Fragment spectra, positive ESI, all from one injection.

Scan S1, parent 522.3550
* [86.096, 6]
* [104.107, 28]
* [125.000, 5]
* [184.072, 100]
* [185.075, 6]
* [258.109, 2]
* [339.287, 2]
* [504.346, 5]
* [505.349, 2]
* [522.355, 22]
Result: Fragment formulas: 184.072 C5H15NO4P+, 104.107 C5H14NO+, 86.096 C5H12N+. lysophosphatidylcholine; LPC 18:1; C26H52NO7P; [M+H]+. It comes off at 6.8 min.

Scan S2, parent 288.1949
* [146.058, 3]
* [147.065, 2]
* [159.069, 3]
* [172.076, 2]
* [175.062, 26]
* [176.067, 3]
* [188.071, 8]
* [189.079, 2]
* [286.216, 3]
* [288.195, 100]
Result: Fragments: 188.071 C11H10NO2+, 172.076 C11H10NO+. Composition C18H26NO2+; not identified further. (p = 1.00). It comes off at 6.5 min.

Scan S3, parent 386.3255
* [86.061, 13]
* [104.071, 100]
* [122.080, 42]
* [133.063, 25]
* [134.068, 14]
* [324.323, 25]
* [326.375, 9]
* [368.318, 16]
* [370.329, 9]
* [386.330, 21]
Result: Assigned ions: 368.318 C22H42NO3+, 324.323 C21H42NO+, 122.080 C4H12NO3+, 104.071 C4H10NO2+, 86.061 C4H8NO+. Composition C22H44NO4+; not identified further. (p = 0.91). It comes off at 6.8 min.

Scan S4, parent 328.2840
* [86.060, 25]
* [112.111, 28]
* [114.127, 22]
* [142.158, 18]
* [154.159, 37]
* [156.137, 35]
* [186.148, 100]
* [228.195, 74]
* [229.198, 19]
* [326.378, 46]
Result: Assigned ions: 228.195 C13H26NO2+, 186.148 C10H20NO2+, 156.137 C9H18NO+, 154.159 C10H20N+, 112.111 C7H14N+, 86.060 C4H8NO+. Composition C19H38NO3+; not identified further. (p = 0.91). It comes off at 8.1 min.

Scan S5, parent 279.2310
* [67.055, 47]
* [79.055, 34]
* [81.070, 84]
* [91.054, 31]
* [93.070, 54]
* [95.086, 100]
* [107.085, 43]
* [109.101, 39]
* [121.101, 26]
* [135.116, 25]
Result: Fragments: 95.086 C7H11+, 93.070 C7H9+, 81.070 C6H9+, 67.055 C5H7+. Composition C18H31O2+; not identified further. Likely class: Fatty Acyls. (p = 1.00). It comes off at 6.7 min.

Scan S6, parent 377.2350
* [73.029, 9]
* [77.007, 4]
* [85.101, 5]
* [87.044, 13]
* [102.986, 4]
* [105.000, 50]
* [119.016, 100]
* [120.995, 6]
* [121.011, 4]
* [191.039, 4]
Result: Peaks explained: 119.016 C4H7O2S+, 105.000 C3H5O2S+, 87.044 C4H7O2+. C19H37O5S+; most likely C19H36O5S as [M+H]+. No structure assigned. Likely class: Carboxylic acids and derivatives. (p = 0.90). It comes off at 7.6 min.

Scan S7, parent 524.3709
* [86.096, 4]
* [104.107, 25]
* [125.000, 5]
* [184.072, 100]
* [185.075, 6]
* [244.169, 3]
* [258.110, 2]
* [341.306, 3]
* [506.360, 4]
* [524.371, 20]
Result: Main product ions: 184.072 C5H15NO4P+, 125.000 C2H6O4P+, 104.107 C5H14NO+. lysophosphatidylcholine; LPC 18:0; C26H54NO7P; [M+H]+. It comes off at 7.3 min.

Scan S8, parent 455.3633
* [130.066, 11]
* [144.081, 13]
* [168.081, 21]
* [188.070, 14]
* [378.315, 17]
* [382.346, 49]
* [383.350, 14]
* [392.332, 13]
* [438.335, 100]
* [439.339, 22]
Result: Fragments: 438.335 C29H44NO2+, 392.332 C28H42N+, 382.346 C27H44N+, 378.315 C27H40N+, 188.070 C11H10NO2+, 168.081 C12H10N+. C29H47N2O2+; most likely C29H46N2O2 as [M+H]+. No structure assigned. (p = 0.95). It comes off at 8.1 min.
Candidates for C29H46N2O2 [M+H]+, with the chance of each: CCCCCCCCCCCCCCCCCC1NC(C(=O)O)Cc2c1[nH]c1ccccc21 (in silico) (0.20); other (0.80)

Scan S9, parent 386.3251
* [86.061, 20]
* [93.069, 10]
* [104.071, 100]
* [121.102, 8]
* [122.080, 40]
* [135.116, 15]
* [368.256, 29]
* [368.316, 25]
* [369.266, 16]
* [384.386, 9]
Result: Fragments: 368.316 C22H42NO3+, 122.080 C4H12NO3+, 104.071 C4H10NO2+. Composition C22H44NO4+; not identified further. (p = 0.97). It comes off at 6.5 min.

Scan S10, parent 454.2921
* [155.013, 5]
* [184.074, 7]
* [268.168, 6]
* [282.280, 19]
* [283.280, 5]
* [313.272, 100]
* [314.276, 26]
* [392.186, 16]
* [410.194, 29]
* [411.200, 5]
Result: Main product ions: 313.272 C19H37O3+, 282.280 C18H36NO+, 268.168 C11H27NO4P+. Composition C21H45NO7P+; not identified further. (p = 1.00). It comes off at 6.5 min.

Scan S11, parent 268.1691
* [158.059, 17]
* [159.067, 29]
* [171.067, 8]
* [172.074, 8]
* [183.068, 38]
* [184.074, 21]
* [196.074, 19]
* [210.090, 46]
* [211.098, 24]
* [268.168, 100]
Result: Fragments: 210.090 C14H12NO+, 184.074 C12H10NO+. Formula only (level 4): ion C18H22NO+; adduct uncertain. It comes off at 7.5 min.

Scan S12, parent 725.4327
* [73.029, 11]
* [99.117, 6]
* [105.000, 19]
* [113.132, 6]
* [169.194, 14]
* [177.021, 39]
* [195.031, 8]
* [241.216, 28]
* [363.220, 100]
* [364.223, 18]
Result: Fragments: 363.220 C18H35O5S+, 241.216 C15H29O2+, 177.021 C6H9O4S+, 169.194 C12H25+, 105.000 C3H5O2S+, 73.029 C3H5O2+. Composition C36H69O10S2+; not identified further. (p = 0.92). It comes off at 6.9 min.

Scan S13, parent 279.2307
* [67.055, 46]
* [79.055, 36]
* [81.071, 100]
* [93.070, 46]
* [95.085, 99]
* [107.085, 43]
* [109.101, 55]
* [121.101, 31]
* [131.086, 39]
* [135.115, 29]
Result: Peaks explained: 109.101 C8H13+, 107.085 C8H11+, 95.085 C7H11+, 93.070 C7H9+, 81.071 C6H9+, 67.055 C5H7+. Composition C18H31O2+; not identified further. (p = 1.00). It comes off at 6.7 min.

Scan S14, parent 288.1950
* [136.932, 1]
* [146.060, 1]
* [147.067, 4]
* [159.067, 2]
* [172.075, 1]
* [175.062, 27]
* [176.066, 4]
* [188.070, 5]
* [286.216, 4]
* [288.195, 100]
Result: Fragments: 188.070 C11H10NO2+, 172.075 C11H10NO+, 146.060 C9H8NO+. Composition C18H26NO2+; not identified further. Likely class: Quinolines and derivatives. (p = 1.00). It comes off at 6.5 min.

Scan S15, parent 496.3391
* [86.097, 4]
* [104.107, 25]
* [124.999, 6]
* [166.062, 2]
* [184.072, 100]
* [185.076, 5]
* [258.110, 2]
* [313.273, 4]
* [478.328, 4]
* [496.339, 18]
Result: Main product ions: 184.072 C5H15NO4P+, 124.999 C2H6O4P+, 104.107 C5H14NO+, 86.097 C5H12N+. Fragments are those of a lysophosphatidylcholine. Mass fits LPC 16:0, C24H50NO7P, as [M+H]+. It comes off at 6.5 min.

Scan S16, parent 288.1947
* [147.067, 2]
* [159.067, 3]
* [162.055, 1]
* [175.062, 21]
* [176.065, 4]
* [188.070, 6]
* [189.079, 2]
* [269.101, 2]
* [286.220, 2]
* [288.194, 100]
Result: Composition C18H26NO2+; not identified further. (p = 1.00). It comes off at 6.5 min.

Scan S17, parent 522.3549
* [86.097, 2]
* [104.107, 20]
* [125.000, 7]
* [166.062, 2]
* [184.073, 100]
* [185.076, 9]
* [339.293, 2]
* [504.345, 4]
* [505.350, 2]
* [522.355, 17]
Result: Peaks explained: 504.345 C26H51NO6P+, 184.073 C5H15NO4P+, 125.000 C2H6O4P+, 104.107 C5H14NO+. Lipid: LPC 18:1 (C26H52NO7P, [M+H]+). Double-bond position and branching are not determined. It comes off at 6.7 min.

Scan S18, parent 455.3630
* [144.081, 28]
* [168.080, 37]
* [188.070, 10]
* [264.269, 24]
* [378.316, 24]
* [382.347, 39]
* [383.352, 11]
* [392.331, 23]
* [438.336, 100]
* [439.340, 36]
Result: Main product ions: 438.336 C29H44NO2+, 382.347 C27H44N+, 168.080 C12H10N+, 144.081 C10H10N+. C29H47N2O2+; most likely C29H46N2O2 as [M+H]+. No structure assigned. (p = 0.95). It comes off at 8.1 min.
Candidates for C29H46N2O2 [M+H]+, with the chance of each: CCCCCCCCCCCCCCCCCC1NC(C(=O)O)Cc2c1[nH]c1ccccc21 (in silico) (0.20); other (0.80)

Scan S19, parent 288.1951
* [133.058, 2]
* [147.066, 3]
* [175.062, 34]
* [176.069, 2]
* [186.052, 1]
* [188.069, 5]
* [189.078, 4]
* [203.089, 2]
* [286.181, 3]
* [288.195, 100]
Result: Composition C18H26NO2+; not identified further. Likely class: Quinolines and derivatives. (p = 1.00). It comes off at 6.8 min.

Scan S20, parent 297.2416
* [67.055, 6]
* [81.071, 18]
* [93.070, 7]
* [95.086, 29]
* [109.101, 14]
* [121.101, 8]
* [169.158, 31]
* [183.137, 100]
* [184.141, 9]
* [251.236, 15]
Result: Fragments: 183.137 C11H19O2+, 169.158 C11H21O+, 95.086 C7H11+. Composition C18H33O3+; not identified further. (p = 0.99). It comes off at 7.3 min.

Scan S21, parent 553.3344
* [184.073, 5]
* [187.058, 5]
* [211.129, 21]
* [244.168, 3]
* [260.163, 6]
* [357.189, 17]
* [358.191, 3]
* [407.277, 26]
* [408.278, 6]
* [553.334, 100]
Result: Peaks explained: 211.129 C10H20NaO3+, 187.058 C6H12NaO5+. C28H50NaO9+; most likely C28H50O9 as [M+Na]+. No structure assigned. (p = 0.94). It comes off at 7.7 min.
Candidates for C28H50O9 [M+Na]+, with the chance of each: CCCCCCC=CCC(CC(=O)OC(CCCCCCC)CC(=O)O)OC1OC(C)C(O)C(O)C1O (0.12); CCCCCCCC=CC(CC(=O)O)OC(=O)CC(CCCCCCC)OC1OC(C)C(O)C(O)C1O (in silico) (0.11); other (0.77)

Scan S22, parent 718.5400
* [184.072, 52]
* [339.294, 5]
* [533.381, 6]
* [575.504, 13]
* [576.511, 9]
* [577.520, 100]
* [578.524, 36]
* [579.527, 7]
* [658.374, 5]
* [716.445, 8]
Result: Peaks explained: 577.520 C37H69O4+, 184.072 C5H15NO4P+. Composition C39H77NO8P+; not identified further. (p = 1.00). It comes off at 8.1 min.

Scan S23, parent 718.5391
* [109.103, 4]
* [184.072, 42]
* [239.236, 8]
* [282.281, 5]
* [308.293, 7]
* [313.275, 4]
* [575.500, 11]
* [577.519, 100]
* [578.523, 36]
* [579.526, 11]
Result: Fragment formulas: 577.519 C37H69O4+, 575.500 C37H67O4+, 184.072 C5H15NO4P+. Composition C39H77NO8P+; not identified further. (p = 1.00). It comes off at 8.2 min.

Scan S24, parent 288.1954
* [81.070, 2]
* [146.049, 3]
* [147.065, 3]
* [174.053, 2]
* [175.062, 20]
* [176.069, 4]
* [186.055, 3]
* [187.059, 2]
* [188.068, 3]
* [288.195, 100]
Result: Fragments: 176.069 C10H10NO2+, 174.053 C10H8NO2+, 81.070 C6H9+. Composition C18H26NO2+; not identified further. Likely class: Quinolines and derivatives. (p = 0.97). It comes off at 6.8 min.

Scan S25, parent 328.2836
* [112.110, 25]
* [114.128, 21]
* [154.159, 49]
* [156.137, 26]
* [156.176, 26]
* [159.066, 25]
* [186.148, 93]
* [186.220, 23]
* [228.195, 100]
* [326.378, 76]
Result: Main product ions: 228.195 C13H26NO2+, 186.220 C12H28N+, 186.148 C10H20NO2+, 156.137 C9H18NO+, 154.159 C10H20N+, 114.128 C7H16N+. Composition C19H38NO3+; not identified further. (p = 0.91). It comes off at 8.2 min.

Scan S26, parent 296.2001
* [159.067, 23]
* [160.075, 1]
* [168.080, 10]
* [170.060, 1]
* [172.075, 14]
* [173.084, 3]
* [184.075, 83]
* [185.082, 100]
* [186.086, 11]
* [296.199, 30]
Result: Precursor ion composition C20H26NO+; no structure assigned. It comes off at 6.6 min.

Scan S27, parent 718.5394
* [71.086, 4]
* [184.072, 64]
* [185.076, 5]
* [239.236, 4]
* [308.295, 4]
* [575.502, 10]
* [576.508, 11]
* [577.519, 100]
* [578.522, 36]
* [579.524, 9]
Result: Main product ions: 577.519 C37H69O4+, 576.508 C33H71NO4P+, 575.502 C37H67O4+, 184.072 C5H15NO4P+. Composition C39H77NO8P+; not identified further. (p = 1.00). It comes off at 8.0 min.

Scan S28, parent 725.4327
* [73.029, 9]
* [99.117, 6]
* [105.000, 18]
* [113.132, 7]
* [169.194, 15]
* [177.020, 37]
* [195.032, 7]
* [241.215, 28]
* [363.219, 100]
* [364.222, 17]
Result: Assigned ions: 363.219 C18H35O5S+, 241.215 C15H29O2+, 177.020 C6H9O4S+, 105.000 C3H5O2S+. Composition C36H69O10S2+; not identified further. (p = 0.92). It comes off at 7.0 min.

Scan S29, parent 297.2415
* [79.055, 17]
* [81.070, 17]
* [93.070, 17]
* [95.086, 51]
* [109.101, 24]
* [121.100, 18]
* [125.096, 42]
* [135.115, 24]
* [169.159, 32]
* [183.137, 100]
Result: Fragment formulas: 183.137 C11H19O2+, 169.159 C11H21O+, 125.096 C8H13O+, 95.086 C7H11+. Composition C18H33O3+; not identified further. (p = 1.00). It comes off at 7.3 min.

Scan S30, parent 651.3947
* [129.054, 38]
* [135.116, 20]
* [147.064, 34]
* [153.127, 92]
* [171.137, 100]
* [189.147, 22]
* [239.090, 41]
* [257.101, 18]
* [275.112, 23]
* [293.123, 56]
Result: Main product ions: 293.123 C12H21O8+, 171.137 C10H19O2+, 153.127 C10H17O+. C32H59O13+; most likely C32H58O13 as [M+H]+. No structure assigned. (p = 1.00). It comes off at 6.7 min.
Candidates for C32H58O13 [M+H]+, with the chance of each: Rha-Rha-C10-C10, CCCCCCCC(CC(=O)O)OC(=O)CC(CCCCCCC)OC1OC(C)C(O)C(O)C1OC1OC(C)C(O)C(O)C1O (0.49); CCCCCCCC(CC(=O)O)OC(=O)CC(CCCCCCC)OC1OC(C)C(O)C(OC2OC(C)C(O)C(O)C2O)C1O (0.08); other (0.43)

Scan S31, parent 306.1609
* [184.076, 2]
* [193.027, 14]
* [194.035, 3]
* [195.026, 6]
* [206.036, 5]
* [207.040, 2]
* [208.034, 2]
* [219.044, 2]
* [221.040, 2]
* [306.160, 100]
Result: Fragments: 206.036 C11H9ClNO+, 194.035 C10H9ClNO+. C18H25ClNO+; most likely C18H24ClNO as [M+H]+. No structure assigned. (p = 0.99). It comes off at 6.8 min.
Candidates for C18H24ClNO [M+H]+, with the chance of each: CCCCCCCCCc1nc2ccccc2c(O)c1Cl (in silico) (0.07); CCCCCCCCCc1cc(=O)c2cccc(Cl)c2[nH]1 (in silico) (0.05); other (0.88)

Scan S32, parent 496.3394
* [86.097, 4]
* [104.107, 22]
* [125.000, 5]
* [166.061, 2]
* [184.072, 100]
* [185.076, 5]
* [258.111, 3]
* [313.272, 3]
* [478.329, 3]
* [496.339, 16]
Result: Fragment formulas: 184.072 C5H15NO4P+, 125.000 C2H6O4P+, 104.107 C5H14NO+. LPC 16:0, C24H50NO7P, [M+H]+; lysophosphatidylcholine by its class-specific fragments. It comes off at 6.6 min.

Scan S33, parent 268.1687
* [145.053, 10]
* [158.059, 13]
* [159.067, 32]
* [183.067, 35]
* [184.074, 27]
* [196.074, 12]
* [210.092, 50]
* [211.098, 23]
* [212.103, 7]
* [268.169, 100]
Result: Precursor ion composition C18H22NO+; no structure assigned. It comes off at 7.5 min.

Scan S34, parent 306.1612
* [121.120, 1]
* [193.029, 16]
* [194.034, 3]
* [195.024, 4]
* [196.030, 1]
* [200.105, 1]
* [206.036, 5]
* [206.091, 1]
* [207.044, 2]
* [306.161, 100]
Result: Fragment formulas: 206.036 C11H9ClNO+, 200.105 C13H14NO+. C18H25ClNO+; most likely C18H24ClNO as [M+H]+. No structure assigned. Likely class: Quinolines and derivatives. (p = 0.94). It comes off at 6.8 min.
Candidates for C18H24ClNO [M+H]+, with the chance of each: CCCCCCCCCc1nc2ccccc2c(O)c1Cl (in silico) (0.07); CCCCCCCCCc1cc(=O)c2cccc(Cl)c2[nH]1 (in silico) (0.05); other (0.88)

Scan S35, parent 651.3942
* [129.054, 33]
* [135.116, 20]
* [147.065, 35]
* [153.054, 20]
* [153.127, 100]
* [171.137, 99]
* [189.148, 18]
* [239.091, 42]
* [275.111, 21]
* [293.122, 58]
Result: Main product ions: 293.122 C12H21O8+, 239.091 C12H15O5+, 171.137 C10H19O2+, 153.127 C10H17O+. C32H59O13+; most likely C32H58O13 as [M+H]+. No structure assigned. Likely class: Fatty Acyls. (p = 1.00). It comes off at 6.7 min.
Candidates for C32H58O13 [M+H]+, with the chance of each: Rha-Rha-C10-C10, CCCCCCCC(CC(=O)O)OC(=O)CC(CCCCCCC)OC1OC(C)C(O)C(O)C1OC1OC(C)C(O)C(O)C1O (0.49); CCCCCCCC(CC(=O)O)OC(=O)CC(CCCCCCC)OC1OC(C)C(O)C(OC2OC(C)C(O)C(O)C2O)C1O (0.08); other (0.43)

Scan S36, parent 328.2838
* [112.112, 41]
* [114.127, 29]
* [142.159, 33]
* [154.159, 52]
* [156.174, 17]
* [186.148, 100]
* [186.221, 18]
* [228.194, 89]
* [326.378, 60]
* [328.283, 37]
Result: Peaks explained: 228.194 C13H26NO2+, 186.148 C10H20NO2+. Composition C19H38NO3+; not identified further. (p = 0.91). It comes off at 8.2 min.

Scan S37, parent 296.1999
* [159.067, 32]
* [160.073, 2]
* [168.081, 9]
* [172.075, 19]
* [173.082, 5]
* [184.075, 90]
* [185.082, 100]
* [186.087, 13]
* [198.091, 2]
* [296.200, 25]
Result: Fragments: 184.075 C12H10NO+, 172.075 C11H10NO+, 168.081 C12H10N+. Precursor ion composition C20H26NO+; no structure assigned. It comes off at 6.6 min.

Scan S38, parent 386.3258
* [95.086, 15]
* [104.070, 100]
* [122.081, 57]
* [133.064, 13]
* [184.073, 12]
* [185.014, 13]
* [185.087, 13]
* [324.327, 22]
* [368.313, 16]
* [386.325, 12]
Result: Main product ions: 368.313 C22H42NO3+, 324.327 C21H42NO+, 122.081 C4H12NO3+, 104.070 C4H10NO2+. Composition C22H44NO4+; not identified further. (p = 0.91). It comes off at 6.8 min.

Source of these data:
Organism: Pseudomonas aeruginosa
Instrument: impact
Setting: static 24-well plate, 37 C
Strain: PAO1
Time: 72 h
Medium: Soothill artificial sputum medium
Porcine gastric mucin % w/v: 0.5
Title: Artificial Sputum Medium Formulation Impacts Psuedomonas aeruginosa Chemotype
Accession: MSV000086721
